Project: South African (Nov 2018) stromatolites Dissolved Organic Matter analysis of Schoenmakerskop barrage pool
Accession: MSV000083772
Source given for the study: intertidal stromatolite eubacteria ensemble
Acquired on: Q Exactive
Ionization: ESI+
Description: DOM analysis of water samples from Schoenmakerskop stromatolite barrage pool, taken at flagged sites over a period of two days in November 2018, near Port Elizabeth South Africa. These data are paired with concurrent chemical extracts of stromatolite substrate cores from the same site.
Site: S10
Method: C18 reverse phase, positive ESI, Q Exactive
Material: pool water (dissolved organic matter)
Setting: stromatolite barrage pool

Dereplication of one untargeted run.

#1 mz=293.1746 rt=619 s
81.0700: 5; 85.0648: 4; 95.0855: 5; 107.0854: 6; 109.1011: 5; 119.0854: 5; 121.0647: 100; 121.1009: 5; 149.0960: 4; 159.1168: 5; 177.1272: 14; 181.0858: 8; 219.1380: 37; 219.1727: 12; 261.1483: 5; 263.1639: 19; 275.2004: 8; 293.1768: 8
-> The ion is C17H25O4+.
Peak assignments: m/z 293.1768 C17H25O4+ precursor; m/z 263.1639 C16H23O3+; m/z 261.1483 C16H21O3+; m/z 219.1380 C14H19O2+; m/z 181.0858 C10H13O3+; m/z 177.1272 C12H17O+; m/z 159.1168 C12H15+; m/z 149.0960 C10H13O+; m/z 121.0647 C8H9O+; m/z 119.0854 C9H11+; m/z 109.1011 C8H13+; m/z 107.0854 C8H11+; m/z 95.0855 C7H11+; m/z 85.0648 C5H9O+; m/z 81.0700 C6H9+

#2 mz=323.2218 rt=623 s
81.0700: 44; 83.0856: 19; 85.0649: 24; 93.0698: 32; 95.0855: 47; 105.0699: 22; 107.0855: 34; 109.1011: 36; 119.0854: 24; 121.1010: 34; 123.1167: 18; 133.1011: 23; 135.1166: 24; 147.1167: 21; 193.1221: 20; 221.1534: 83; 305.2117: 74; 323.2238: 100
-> No confident match or formula.

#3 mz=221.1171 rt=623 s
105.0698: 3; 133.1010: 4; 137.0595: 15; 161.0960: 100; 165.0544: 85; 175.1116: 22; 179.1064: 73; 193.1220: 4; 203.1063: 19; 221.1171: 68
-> The ion is C13H17O3+.
Peak assignments: m/z 221.1171 C13H17O3+ precursor; m/z 203.1063 C13H15O2+; m/z 193.1220 C12H17O2+; m/z 179.1064 C11H15O2+; m/z 175.1116 C12H15O+; m/z 165.0544 C9H9O3+; m/z 161.0960 C11H13O+; m/z 137.0595 C8H9O2+; m/z 133.1010 C10H13+

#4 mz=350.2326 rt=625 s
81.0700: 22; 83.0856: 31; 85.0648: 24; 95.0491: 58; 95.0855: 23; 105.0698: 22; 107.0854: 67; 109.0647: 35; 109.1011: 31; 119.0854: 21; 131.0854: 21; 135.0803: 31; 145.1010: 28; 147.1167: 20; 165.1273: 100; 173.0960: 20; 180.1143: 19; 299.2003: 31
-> C20H32NO4+; most likely C20H28O4 as [M+NH4]+. No structure assigned.
Peak assignments: m/z 180.1143 C11H16O2+•; m/z 173.0960 C12H13O+; m/z 165.1273 C11H17O+; m/z 147.1167 C11H15+; m/z 145.1010 C11H13+; m/z 135.0803 C9H11O+; m/z 131.0854 C10H11+; m/z 119.0854 C9H11+; m/z 109.1011 C8H13+; m/z 109.0647 C7H9O+; m/z 107.0854 C8H11+; m/z 105.0698 C8H9+; m/z 95.0855 C7H11+; m/z 95.0491 C6H7O+; m/z 85.0648 C5H9O+; m/z 83.0856 C6H11+; m/z 81.0700 C6H9+

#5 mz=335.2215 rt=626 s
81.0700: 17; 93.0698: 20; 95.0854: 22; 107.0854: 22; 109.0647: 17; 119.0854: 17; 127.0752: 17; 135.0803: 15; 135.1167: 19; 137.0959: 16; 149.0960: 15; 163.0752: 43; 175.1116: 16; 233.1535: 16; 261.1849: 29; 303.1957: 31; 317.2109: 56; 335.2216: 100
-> The ion is C20H31O4+.
Peak assignments: m/z 335.2216 C20H31O4+ precursor; m/z 317.2109 C20H29O3+; m/z 303.1957 C19H27O3+; m/z 261.1849 C17H25O2+; m/z 233.1535 C15H21O2+; m/z 175.1116 C12H15O+; m/z 163.0752 C10H11O2+; m/z 149.0960 C10H13O+; m/z 137.0959 C9H13O+; m/z 135.1167 C10H15+; m/z 135.0803 C9H11O+; m/z 127.0752 C7H11O2+; m/z 119.0854 C9H11+; m/z 109.0647 C7H9O+; m/z 107.0854 C8H11+; m/z 95.0854 C7H11+; m/z 93.0698 C7H9+; m/z 81.0700 C6H9+

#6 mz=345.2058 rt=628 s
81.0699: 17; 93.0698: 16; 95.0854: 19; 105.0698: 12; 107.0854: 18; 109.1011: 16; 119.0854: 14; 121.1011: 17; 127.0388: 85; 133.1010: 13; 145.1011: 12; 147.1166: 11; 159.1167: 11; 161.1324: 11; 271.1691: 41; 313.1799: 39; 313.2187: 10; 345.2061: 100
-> The ion is C21H29O4+.
Peak assignments: m/z 345.2061 C21H29O4+ precursor; m/z 313.1799 C20H25O3+; m/z 271.1691 C18H23O2+; m/z 161.1324 C12H17+; m/z 159.1167 C12H15+; m/z 147.1166 C11H15+; m/z 145.1011 C11H13+; m/z 133.1010 C10H13+; m/z 127.0388 C6H7O3+; m/z 119.0854 C9H11+; m/z 109.1011 C8H13+; m/z 107.0854 C8H11+; m/z 105.0698 C8H9+; m/z 95.0854 C7H11+; m/z 93.0698 C7H9+; m/z 81.0699 C6H9+

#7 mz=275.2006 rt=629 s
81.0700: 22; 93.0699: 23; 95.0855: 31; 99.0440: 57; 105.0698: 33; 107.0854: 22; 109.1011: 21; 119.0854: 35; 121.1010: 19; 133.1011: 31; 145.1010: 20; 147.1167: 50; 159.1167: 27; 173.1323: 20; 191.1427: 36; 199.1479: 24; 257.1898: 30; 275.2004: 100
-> The ion is C18H27O2+.
Peak assignments: m/z 275.2004 C18H27O2+ precursor; m/z 257.1898 C18H25O+; m/z 199.1479 C15H19+; m/z 191.1427 C13H19O+; m/z 173.1323 C13H17+; m/z 159.1167 C12H15+; m/z 147.1167 C11H15+; m/z 145.1010 C11H13+; m/z 133.1011 C10H13+; m/z 119.0854 C9H11+; m/z 109.1011 C8H13+; m/z 107.0854 C8H11+; m/z 105.0698 C8H9+; m/z 99.0440 C5H7O2+; m/z 95.0855 C7H11+; m/z 93.0699 C7H9+; m/z 81.0700 C6H9+

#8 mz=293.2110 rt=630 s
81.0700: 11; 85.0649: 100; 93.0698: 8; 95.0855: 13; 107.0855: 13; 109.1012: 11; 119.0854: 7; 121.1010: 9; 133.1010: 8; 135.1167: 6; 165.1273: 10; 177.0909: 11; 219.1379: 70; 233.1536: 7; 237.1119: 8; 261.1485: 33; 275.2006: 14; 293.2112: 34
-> The ion is C18H29O3+.
Peak assignments: m/z 293.2112 C18H29O3+ precursor; m/z 275.2006 C18H27O2+; m/z 233.1536 C15H21O2+; m/z 219.1379 C14H19O2+; m/z 177.0909 C11H13O2+; m/z 165.1273 C11H17O+; m/z 135.1167 C10H15+; m/z 133.1010 C10H13+; m/z 119.0854 C9H11+; m/z 109.1012 C8H13+; m/z 107.0855 C8H11+; m/z 95.0855 C7H11+; m/z 93.0698 C7H9+; m/z 85.0649 C5H9O+; m/z 81.0700 C6H9+

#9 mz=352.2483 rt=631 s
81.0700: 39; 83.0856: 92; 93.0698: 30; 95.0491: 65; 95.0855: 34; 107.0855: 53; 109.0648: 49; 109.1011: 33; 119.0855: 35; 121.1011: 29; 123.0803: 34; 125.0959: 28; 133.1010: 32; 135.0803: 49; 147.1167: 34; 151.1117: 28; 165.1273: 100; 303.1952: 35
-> C20H34NO4+; most likely C20H30O4 as [M+NH4]+. No structure assigned.
Peak assignments: m/z 303.1952 C19H27O3+; m/z 165.1273 C11H17O+; m/z 151.1117 C10H15O+; m/z 147.1167 C11H15+; m/z 135.0803 C9H11O+; m/z 133.1010 C10H13+; m/z 125.0959 C8H13O+; m/z 123.0803 C8H11O+; m/z 119.0855 C9H11+; m/z 109.1011 C8H13+; m/z 109.0648 C7H9O+; m/z 107.0855 C8H11+; m/z 95.0855 C7H11+; m/z 95.0491 C6H7O+; m/z 93.0698 C7H9+; m/z 83.0856 C6H11+; m/z 81.0700 C6H9+

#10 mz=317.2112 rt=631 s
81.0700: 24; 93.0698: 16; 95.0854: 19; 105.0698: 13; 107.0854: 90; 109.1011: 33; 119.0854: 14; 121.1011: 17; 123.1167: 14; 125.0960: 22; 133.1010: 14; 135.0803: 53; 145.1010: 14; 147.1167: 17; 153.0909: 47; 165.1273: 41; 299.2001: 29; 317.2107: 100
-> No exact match. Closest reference: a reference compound, CC1=C(CCC(C)CC(=O)O)C2(C)CCCC(C)(C)C2C(=O)C1 ([M+H]+ 321.2424), shifted by -4.0313 (-H4). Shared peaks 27, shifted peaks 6. So [M+H]+ of C20H28O3. The link is tentative.
Peak assignments: m/z 317.2107 C20H29O3+ precursor; m/z 299.2001 C20H27O2+; m/z 165.1273 C11H17O+; m/z 147.1167 C11H15+; m/z 145.1010 C11H13+; m/z 135.0803 C9H11O+; m/z 133.1010 C10H13+; m/z 123.1167 C9H15+; m/z 119.0854 C9H11+; m/z 109.1011 C8H13+; m/z 107.0854 C8H11+; m/z 105.0698 C8H9+; m/z 95.0854 C7H11+; m/z 93.0698 C7H9+; m/z 81.0700 C6H9+

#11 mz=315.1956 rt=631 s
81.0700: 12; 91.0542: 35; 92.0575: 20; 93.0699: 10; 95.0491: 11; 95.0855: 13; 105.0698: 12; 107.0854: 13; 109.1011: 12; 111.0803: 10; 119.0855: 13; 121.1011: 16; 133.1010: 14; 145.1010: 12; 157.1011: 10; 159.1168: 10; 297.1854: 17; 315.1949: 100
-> The ion is C20H27O3+.
Possible structures for C20H26O3 [M+H]+ (probability): 4-Oxoretinoic acid, CC(C=CC1=C(C)C(=O)CCC1(C)C)=CC=CC(C)=CC(=O)O: 0.16; 4-Oxo-13-cis-retinoate, CC(C=CC1=C(C)CCC(=O)C1(C)C)=CC=CC(C)=CC(=O)O: 0.05; none of these: 0.79
Peak assignments: m/z 315.1949 C20H27O3+ precursor; m/z 297.1854 C20H25O2+; m/z 159.1168 C12H15+; m/z 157.1011 C12H13+; m/z 145.1010 C11H13+; m/z 133.1010 C10H13+; m/z 119.0855 C9H11+; m/z 111.0803 C7H11O+; m/z 109.1011 C8H13+; m/z 107.0854 C8H11+; m/z 105.0698 C8H9+; m/z 95.0855 C7H11+; m/z 95.0491 C6H7O+; m/z 93.0699 C7H9+; m/z 91.0542 C7H7+; m/z 81.0700 C6H9+

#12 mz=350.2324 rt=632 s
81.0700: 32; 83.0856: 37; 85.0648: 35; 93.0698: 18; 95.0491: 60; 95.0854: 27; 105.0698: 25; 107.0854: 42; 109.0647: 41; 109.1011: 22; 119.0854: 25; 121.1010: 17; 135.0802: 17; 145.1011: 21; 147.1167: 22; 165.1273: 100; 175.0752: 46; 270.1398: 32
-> C20H32NO4+; most likely C20H28O4 as [M+NH4]+. No structure assigned.
Peak assignments: m/z 175.0752 C11H11O2+; m/z 165.1273 C11H17O+; m/z 147.1167 C11H15+; m/z 145.1011 C11H13+; m/z 135.0802 C9H11O+; m/z 119.0854 C9H11+; m/z 109.1011 C8H13+; m/z 109.0647 C7H9O+; m/z 107.0854 C8H11+; m/z 105.0698 C8H9+; m/z 95.0854 C7H11+; m/z 95.0491 C6H7O+; m/z 93.0698 C7H9+; m/z 85.0648 C5H9O+; m/z 83.0856 C6H11+; m/z 81.0700 C6H9+
